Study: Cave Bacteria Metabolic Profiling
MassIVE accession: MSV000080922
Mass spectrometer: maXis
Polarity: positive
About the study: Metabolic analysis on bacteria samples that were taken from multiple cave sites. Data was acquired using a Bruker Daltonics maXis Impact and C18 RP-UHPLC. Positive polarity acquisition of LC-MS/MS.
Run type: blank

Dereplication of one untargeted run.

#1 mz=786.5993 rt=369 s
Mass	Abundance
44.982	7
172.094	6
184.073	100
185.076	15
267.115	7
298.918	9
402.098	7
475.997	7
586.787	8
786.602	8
Fragments are those of a phosphatidylcholine. Mass fits PC 36:2, C44H84NO8P, as [M+H]+.
Peak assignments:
786.602: C44H85NO8P+ (precursor)
184.073: C5H15NO4P+

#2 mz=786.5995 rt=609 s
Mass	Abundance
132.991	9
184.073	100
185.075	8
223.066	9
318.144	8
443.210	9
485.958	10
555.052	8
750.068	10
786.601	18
Lipid: PC 36:2 (C44H84NO8P, [M+H]+).
Peak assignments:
786.601: C44H85NO8P+ (precursor)
184.073: C5H15NO4P+

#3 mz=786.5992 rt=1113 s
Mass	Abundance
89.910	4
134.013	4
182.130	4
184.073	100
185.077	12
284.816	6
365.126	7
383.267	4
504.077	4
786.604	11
phosphatidylcholine; PC 36:2; C44H84NO8P; [M+H]+.
Peak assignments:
786.604: C44H85NO8P+ (precursor)
184.073: C5H15NO4P+

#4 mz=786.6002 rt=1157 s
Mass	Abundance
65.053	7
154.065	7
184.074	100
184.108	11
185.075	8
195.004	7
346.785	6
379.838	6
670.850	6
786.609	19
Fragments are those of a phosphatidylcholine. Mass fits PC 36:2, C44H84NO8P, as [M+H]+.
Peak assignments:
786.609: C44H85NO8P+ (precursor)
195.004: C5H8O6P+
184.108: C6H19NO3P+
184.074: C5H15NO4P+
